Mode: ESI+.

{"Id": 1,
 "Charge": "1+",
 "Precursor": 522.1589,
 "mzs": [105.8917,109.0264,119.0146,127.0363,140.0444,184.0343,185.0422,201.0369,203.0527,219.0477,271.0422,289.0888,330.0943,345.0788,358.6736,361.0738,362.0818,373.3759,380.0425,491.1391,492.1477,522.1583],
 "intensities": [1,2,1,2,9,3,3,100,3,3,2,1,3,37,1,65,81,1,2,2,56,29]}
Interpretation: C22H29NNaO12+; most likely C22H29NO12 as [M+Na]+. No structure assigned. tR 291 s.
Chance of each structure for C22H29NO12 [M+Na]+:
- COn1cc(CC2(O)C(=O)OC(C(CO)OC3OC(CO)C(O)C(O)C3O)C2O)c2ccccc21 (0.44)
- COn1cc(CC2(O)C(=O)OC(C(O)COC3OC(CO)C(O)C(O)C3O)C2O)c2ccccc21 (in silico) (0.04)
- other (0.52)
Peak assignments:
- 201.0369 C6H10NaO6+
- 345.0788 C12H18NaO10+
- 361.0738 C12H18NaO11+
- 492.1477 C21H27NNaO11+
- 522.1583 precursor

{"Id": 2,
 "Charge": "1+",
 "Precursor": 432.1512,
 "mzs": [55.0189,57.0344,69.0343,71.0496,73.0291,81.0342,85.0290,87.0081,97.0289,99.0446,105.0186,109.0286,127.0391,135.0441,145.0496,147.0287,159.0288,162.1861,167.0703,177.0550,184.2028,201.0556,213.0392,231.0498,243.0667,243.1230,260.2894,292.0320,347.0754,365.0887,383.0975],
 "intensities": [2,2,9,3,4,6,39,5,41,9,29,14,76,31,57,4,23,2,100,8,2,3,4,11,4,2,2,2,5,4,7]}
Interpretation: C18H26NO11+; most likely C18H22O11 as [M+NH4]+. No structure assigned. tR 300 s.
Peak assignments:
- 69.0343 C4H5O+
- 73.0291 C3H5O2+
- 81.0342 C5H5O+
- 85.0290 C4H5O2+
- 87.0081 C3H3O3+
- 97.0289 C5H5O2+
- 99.0446 C5H7O2+
- 105.0186 C3H5O4+
- 109.0286 C6H5O2+
- 127.0391 C6H7O3+
- 135.0441 C8H7O2+
- 145.0496 C6H9O4+
- 147.0287 C5H7O5+
- 159.0288 C6H7O5+
- 167.0703 C9H11O3+
- 177.0550 C10H9O3+
- 213.0392 C9H9O6+
- 231.0498 C9H11O7+
- 347.0754 C17H15O8+
- 383.0975 C17H19O10+

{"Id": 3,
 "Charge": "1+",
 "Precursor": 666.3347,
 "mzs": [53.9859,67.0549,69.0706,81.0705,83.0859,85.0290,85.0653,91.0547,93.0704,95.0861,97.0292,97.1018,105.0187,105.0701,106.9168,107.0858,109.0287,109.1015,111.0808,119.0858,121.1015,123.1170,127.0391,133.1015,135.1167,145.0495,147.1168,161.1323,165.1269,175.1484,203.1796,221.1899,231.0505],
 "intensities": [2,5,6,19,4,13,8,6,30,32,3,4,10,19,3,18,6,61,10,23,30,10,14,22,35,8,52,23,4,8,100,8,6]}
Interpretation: C30H52NO15+; most likely C30H48O15 as [M+NH4]+. No structure assigned. tR 299 s.
Peak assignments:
- 67.0549 C5H7+
- 69.0706 C5H9+
- 81.0705 C6H9+
- 85.0290 C4H5O2+
- 85.0653 C5H9O+
- 91.0547 C7H7+
- 93.0704 C7H9+
- 95.0861 C7H11+
- 105.0187 C3H5O4+
- 105.0701 C8H9+
- 107.0858 C8H11+
- 109.0287 C6H5O2+
- 109.1015 C8H13+
- 111.0808 C7H11O+
- 119.0858 C9H11+
- 121.1015 C9H13+
- 123.1170 C9H15+
- 127.0391 C6H7O3+
- 133.1015 C10H13+
- 135.1167 C10H15+
- 145.0495 C6H9O4+
- 147.1168 C11H15+
- 161.1323 C12H17+
- 175.1484 C13H19+
- 203.1796 C15H23+
- 221.1899 C15H25O+
- 231.0505 C9H11O7+

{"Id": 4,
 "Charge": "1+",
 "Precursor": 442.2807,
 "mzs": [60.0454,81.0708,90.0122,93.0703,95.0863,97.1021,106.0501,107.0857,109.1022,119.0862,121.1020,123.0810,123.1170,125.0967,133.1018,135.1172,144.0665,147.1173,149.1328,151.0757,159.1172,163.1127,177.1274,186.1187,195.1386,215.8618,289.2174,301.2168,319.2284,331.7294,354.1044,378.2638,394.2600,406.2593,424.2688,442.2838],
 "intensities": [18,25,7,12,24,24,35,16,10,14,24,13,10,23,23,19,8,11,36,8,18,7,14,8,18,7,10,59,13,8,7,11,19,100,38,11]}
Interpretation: C23H40NO7+; most likely C23H39NO7 as [M+H]+. No structure assigned. tR 309 s.
Peak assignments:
- 60.0454 C2H6NO+
- 81.0708 C6H9+
- 93.0703 C7H9+
- 95.0863 C7H11+
- 97.1021 C7H13+
- 106.0501 C3H8NO3+
- 107.0857 C8H11+
- 109.1022 C8H13+
- 119.0862 C9H11+
- 121.1020 C9H13+
- 123.0810 C8H11O+
- 123.1170 C9H15+
- 125.0967 C8H13O+
- 133.1018 C10H13+
- 135.1172 C10H15+
- 144.0665 C6H10NO3+
- 147.1173 C11H15+
- 149.1328 C11H17+
- 151.0757 C9H11O2+
- 159.1172 C12H15+
- 163.1127 C11H15O+
- 177.1274 C12H17O+
- 195.1386 C12H19O2+
- 289.2174 C19H29O2+
- 301.2168 C20H29O2+
- 319.2284 C20H31O3+
- 378.2638 C22H36NO4+
- 394.2600 C22H36NO5+
- 406.2593 C23H36NO5+
- 424.2688 C23H38NO6+
- 442.2838 precursor

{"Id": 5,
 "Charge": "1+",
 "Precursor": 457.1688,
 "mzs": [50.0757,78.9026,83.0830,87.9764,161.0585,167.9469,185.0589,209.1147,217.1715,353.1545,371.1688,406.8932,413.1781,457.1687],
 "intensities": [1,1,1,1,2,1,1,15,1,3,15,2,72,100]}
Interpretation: C19H30NaO11+; most likely C19H30O11 as [M+Na]+. No structure assigned. tR 283 s.
Peak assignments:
- 209.1147 C10H18NaO3+
- 371.1688 C16H28NaO8+
- 413.1781 C18H30NaO9+
- 457.1687 precursor

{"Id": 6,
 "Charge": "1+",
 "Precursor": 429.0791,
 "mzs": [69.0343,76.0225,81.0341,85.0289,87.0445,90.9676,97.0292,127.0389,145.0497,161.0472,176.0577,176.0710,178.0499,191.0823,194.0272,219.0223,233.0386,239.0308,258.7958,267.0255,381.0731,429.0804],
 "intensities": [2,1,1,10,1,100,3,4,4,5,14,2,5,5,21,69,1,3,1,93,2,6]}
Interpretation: C17H21N2O7S2+; most likely C17H20N2O7S2 as [M+H]+. No structure assigned. tR 266 s.
Peak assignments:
- 85.0289 C4H5O2+
- 90.9676 C2H3S2+
- 127.0389 C6H7O3+
- 145.0497 C6H9O4+
- 176.0577 C9H8N2O2+•
- 178.0499 C9H8NO3+
- 191.0823 C10H11N2O2+
- 194.0272 C9H8NO2S+
- 219.0223 C10H7N2O2S+
- 267.0255 C11H11N2O2S2+
- 429.0804 precursor

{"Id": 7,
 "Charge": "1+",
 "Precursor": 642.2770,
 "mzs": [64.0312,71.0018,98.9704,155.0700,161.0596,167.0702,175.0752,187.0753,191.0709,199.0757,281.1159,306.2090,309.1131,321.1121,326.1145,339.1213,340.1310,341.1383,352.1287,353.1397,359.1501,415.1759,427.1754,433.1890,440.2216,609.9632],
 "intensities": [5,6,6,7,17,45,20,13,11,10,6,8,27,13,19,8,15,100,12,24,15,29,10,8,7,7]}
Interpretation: C30H44NO14+; most likely C30H40O14 as [M+NH4]+. No structure assigned. Class: 2-arylbenzofuran flavonoids. tR 271 s.
Peak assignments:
- 155.0700 C8H11O3+
- 161.0596 C10H9O2+
- 167.0702 C9H11O3+
- 175.0752 C11H11O2+
- 187.0753 C12H11O2+
- 191.0709 C11H11O3+
- 199.0757 C13H11O2+
- 309.1131 C19H17O4+
- 321.1121 C20H17O4+
- 326.1145 C19H18O5+•
- 340.1310 C20H20O5+•
- 341.1383 C20H21O5+
- 353.1397 C21H21O5+
- 359.1501 C20H23O6+
- 415.1759 C23H27O7+

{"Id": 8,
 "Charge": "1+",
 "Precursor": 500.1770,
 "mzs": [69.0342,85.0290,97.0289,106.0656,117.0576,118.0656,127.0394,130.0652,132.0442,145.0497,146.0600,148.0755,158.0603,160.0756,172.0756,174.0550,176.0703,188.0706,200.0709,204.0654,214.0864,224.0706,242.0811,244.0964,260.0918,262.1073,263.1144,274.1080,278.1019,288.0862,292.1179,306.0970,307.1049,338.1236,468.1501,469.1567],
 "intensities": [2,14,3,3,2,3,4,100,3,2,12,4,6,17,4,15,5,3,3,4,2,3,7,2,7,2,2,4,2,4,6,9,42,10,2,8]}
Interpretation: C22H30NO12+; most likely C22H29NO12 as [M+H]+. No structure assigned. tR 291 s.
Peak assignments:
- 85.0290 C4H5O2+
- 127.0394 C6H7O3+
- 130.0652 C9H8N+
- 146.0600 C9H8NO+
- 148.0755 C9H10NO+
- 158.0603 C10H8NO+
- 160.0756 C10H10NO+
- 174.0550 C10H8NO2+
- 176.0703 C10H10NO2+
- 204.0654 C11H10NO3+
- 242.0811 C14H12NO3+
- 260.0918 C14H14NO4+
- 274.1080 C15H16NO4+
- 288.0862 C15H14NO5+
- 292.1179 C15H18NO5+
- 306.0970 C15H16NO6+
- 307.1049 C15H17NO6+•
- 338.1236 C16H20NO7+

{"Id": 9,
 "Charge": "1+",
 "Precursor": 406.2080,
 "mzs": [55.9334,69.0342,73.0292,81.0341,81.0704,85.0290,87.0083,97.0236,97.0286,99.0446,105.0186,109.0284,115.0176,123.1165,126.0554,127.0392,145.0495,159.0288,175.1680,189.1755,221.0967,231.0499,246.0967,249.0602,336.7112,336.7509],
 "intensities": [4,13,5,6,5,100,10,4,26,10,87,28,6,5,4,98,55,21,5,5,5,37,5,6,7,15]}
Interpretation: C18H32NO9+; most likely C18H28O9 as [M+NH4]+. No structure assigned. tR 359 s.
Peak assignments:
- 69.0342 C4H5O+
- 73.0292 C3H5O2+
- 81.0341 C5H5O+
- 81.0704 C6H9+
- 85.0290 C4H5O2+
- 87.0083 C3H3O3+
- 97.0286 C5H5O2+
- 99.0446 C5H7O2+
- 105.0186 C3H5O4+
- 109.0284 C6H5O2+
- 123.1165 C9H15+
- 127.0392 C6H7O3+
- 145.0495 C6H9O4+
- 159.0288 C6H7O5+
- 221.0967 C16H13O+
- 231.0499 C9H11O7+
- 246.0967 C10H16NO6+
- 249.0602 C9H13O8+

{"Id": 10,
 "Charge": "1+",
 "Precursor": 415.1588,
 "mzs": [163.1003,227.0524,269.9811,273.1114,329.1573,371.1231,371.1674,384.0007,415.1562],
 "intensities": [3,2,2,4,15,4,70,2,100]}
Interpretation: C17H28NaO10+; most likely C17H28O10 as [M+Na]+. No structure assigned. tR 312 s.
Peak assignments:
- 273.1114 C16H17O4+
- 329.1573 C14H26NaO7+
- 371.1674 C16H28NaO8+
- 415.1562 precursor

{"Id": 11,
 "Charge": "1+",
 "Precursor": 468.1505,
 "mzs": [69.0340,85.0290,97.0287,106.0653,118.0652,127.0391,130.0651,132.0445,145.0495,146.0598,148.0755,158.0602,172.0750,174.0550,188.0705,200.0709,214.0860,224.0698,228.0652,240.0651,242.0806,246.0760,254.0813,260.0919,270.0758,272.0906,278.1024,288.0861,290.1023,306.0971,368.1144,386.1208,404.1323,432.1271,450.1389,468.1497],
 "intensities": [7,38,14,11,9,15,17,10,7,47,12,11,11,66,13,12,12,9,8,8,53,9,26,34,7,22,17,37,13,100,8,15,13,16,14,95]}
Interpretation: Ion formula C21H26NO11+; adduct and structure open. tR 291 s.
Peak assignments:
- 69.0340 C4H5O+
- 85.0290 C4H5O2+
- 97.0287 C5H5O2+
- 106.0653 C7H8N+
- 118.0652 C8H8N+
- 127.0391 C6H7O3+
- 130.0651 C9H8N+
- 132.0445 C8H6NO+
- 145.0495 C6H9O4+
- 146.0598 C9H8NO+
- 148.0755 C9H10NO+
- 158.0602 C10H8NO+
- 172.0750 C11H10NO+
- 174.0550 C10H8NO2+
- 188.0705 C11H10NO2+
- 200.0709 C12H10NO2+
- 214.0860 C13H12NO2+
- 228.0652 C13H10NO3+
- 240.0651 C14H10NO3+
- 242.0806 C14H12NO3+
- 246.0760 C13H12NO4+
- 254.0813 C15H12NO3+
- 260.0919 C14H14NO4+
- 270.0758 C15H12NO4+
- 278.1024 C14H16NO5+
- 288.0861 C15H14NO5+
- 290.1023 C15H16NO5+
- 306.0971 C15H16NO6+
- 368.1144 C20H18NO6+
- 386.1208 C17H22O10+•
- 404.1323 C17H24O11+•
- 450.1389 C21H24NO10+
- 468.1497 precursor

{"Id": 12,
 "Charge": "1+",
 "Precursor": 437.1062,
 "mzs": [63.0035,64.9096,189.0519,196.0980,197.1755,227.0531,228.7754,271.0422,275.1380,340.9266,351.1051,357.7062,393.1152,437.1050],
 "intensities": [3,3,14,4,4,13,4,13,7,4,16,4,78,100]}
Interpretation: C18H22NaO11+; most likely C18H22O11 as [M+Na]+. No structure assigned. tR 301 s.
Peak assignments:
- 189.0519 C9H10NaO3+
- 227.0531 C8H12NaO6+
- 271.0422 C9H12NaO8+
- 351.1051 C15H20NaO8+
- 393.1152 C17H22NaO9+
- 437.1050 precursor

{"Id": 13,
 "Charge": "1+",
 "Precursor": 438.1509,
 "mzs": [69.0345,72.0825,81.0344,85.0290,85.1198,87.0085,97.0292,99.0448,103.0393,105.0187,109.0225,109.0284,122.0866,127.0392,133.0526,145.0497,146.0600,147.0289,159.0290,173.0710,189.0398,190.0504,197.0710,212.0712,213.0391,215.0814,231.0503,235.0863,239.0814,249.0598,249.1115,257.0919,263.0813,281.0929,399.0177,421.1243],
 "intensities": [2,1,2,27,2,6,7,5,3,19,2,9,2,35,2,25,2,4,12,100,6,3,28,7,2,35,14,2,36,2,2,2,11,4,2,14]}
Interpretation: C19H24N3O9+; most likely C19H20N2O9 as [M+NH4]+. No structure assigned. tR 263 s.
Chance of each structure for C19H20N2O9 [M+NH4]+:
- N#CCc1c[nH]c2cccc(OC3OC(COC(=O)CC(=O)O)C(O)C(O)C3O)c12 (in silico) (0.18)
- other (0.82)
Peak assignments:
- 85.0290 C4H5O2+
- 87.0085 C3H3O3+
- 97.0292 C5H5O2+
- 99.0448 C5H7O2+
- 105.0187 C3H5O4+
- 109.0284 C6H5O2+
- 127.0392 C6H7O3+
- 145.0497 C6H9O4+
- 147.0289 C5H7O5+
- 159.0290 C6H7O5+
- 173.0710 C10H9N2O+
- 189.0398 C7H9O6+
- 197.0710 C12H9N2O+
- 212.0712 C13H10NO2+
- 215.0814 C12H11N2O2+
- 231.0503 C9H11O7+
- 239.0814 C14H11N2O2+
- 263.0813 C16H11N2O2+
- 281.0929 C16H13N2O3+
- 421.1243 C19H21N2O9+

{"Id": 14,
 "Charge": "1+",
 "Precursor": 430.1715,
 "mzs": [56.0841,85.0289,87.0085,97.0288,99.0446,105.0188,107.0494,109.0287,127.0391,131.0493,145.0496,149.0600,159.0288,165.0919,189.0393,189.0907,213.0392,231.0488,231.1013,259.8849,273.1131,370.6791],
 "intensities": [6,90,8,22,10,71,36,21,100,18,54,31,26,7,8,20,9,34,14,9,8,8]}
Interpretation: C19H28NO10+; most likely C19H24O10 as [M+NH4]+. No structure assigned. tR 272 s.
Chance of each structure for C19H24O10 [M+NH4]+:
- C=CCc1ccc(OC2OC(COC(=O)CC(=O)O)C(O)C(O)C2O)c(OC)c1 (0.26)
- other (0.74)
Peak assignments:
- 85.0289 C4H5O2+
- 87.0085 C3H3O3+
- 97.0288 C5H5O2+
- 99.0446 C5H7O2+
- 105.0188 C3H5O4+
- 107.0494 C7H7O+
- 109.0287 C6H5O2+
- 127.0391 C6H7O3+
- 131.0493 C9H7O+
- 145.0496 C6H9O4+
- 149.0600 C9H9O2+
- 159.0288 C6H7O5+
- 165.0919 C10H13O2+
- 189.0393 C7H9O6+
- 189.0907 C12H13O2+
- 213.0392 C9H9O6+
- 231.1013 C14H15O3+
- 273.1131 C16H17O4+

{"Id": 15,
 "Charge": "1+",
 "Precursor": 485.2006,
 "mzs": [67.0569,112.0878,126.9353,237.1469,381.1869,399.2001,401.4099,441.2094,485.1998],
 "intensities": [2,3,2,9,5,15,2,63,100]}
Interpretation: C21H34NaO11+; most likely C21H34O11 as [M+Na]+. No structure assigned. tR 330 s.
Peak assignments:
- 237.1469 C12H22NaO3+
- 399.2001 C18H32NaO8+
- 441.2094 C20H34NaO9+
- 485.1998 precursor

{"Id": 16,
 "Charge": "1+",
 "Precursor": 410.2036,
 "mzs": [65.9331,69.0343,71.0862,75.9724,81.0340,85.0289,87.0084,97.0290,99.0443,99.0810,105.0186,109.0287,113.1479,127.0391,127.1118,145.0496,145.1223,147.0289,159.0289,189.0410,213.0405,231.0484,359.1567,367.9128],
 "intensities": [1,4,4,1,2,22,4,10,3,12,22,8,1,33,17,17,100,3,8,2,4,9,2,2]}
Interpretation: C17H32NO10+; most likely C17H28O10 as [M+NH4]+. No structure assigned. tR 312 s.
Chance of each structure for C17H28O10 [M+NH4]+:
- CCCCCC(=O)CCOC1OC(COC(=O)CC(=O)O)C(O)C(O)C1O (in silico) (0.21)
- other (0.79)
Peak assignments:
- 69.0343 C4H5O+
- 85.0289 C4H5O2+
- 97.0290 C5H5O2+
- 99.0810 C6H11O+
- 105.0186 C3H5O4+
- 109.0287 C6H5O2+
- 127.0391 C6H7O3+
- 127.1118 C8H15O+
- 145.0496 C6H9O4+
- 145.1223 C8H17O2+
- 159.0289 C6H7O5+

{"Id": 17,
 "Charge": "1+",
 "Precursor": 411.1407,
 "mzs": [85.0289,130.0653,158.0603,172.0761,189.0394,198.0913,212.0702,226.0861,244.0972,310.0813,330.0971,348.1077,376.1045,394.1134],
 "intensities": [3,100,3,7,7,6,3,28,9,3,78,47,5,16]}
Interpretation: C18H23N2O9+; most likely C18H19NO9 as [M+NH4]+. No structure assigned. tR 284 s.
Peak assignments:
- 130.0653 C9H8N+
- 172.0761 C11H10NO+
- 189.0394 C7H9O6+
- 198.0913 C13H12NO+
- 226.0861 C14H12NO2+
- 244.0972 C14H14NO3+
- 330.0971 C17H16NO6+
- 348.1077 C17H18NO7+
- 376.1045 C18H18NO8+
- 394.1134 C18H20NO9+

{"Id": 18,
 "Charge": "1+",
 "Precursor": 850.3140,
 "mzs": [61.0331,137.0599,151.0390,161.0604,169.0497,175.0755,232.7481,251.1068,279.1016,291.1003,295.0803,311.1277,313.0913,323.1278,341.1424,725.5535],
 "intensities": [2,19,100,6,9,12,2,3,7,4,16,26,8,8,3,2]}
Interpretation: C40H52NO19+; most likely C40H48O19 as [M+NH4]+. No structure assigned. tR 269 s.
Peak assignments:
- 137.0599 C8H9O2+
- 151.0390 C8H7O3+
- 161.0604 C10H9O2+
- 169.0497 C8H9O4+
- 175.0755 C11H11O2+
- 279.1016 C18H15O3+
- 295.0803 C14H15O7+
- 311.1277 C19H19O4+
- 313.0913 C14H17O8+
- 323.1278 C20H19O4+

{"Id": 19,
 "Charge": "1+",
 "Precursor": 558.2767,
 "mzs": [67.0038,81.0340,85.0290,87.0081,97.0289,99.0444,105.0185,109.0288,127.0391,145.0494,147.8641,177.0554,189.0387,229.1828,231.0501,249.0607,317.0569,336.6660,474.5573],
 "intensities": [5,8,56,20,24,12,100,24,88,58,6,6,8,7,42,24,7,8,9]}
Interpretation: C23H44NO14+; most likely C23H40O14 as [M+NH4]+. No structure assigned. tR 320 s.
Peak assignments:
- 81.0340 C5H5O+
- 85.0290 C4H5O2+
- 87.0081 C3H3O3+
- 97.0289 C5H5O2+
- 99.0444 C5H7O2+
- 105.0185 C3H5O4+
- 109.0288 C6H5O2+
- 127.0391 C6H7O3+
- 145.0494 C6H9O4+
- 177.0554 C10H9O3+
- 189.0387 C7H9O6+
- 231.0501 C9H11O7+
- 249.0607 C9H13O8+

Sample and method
Sample origin: Capparis spinosa
Mass spectrometer: Orbitrap Fusion
Sample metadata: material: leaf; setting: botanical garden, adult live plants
Study: UM Matthaei botanical garden & Herbarium
Accession: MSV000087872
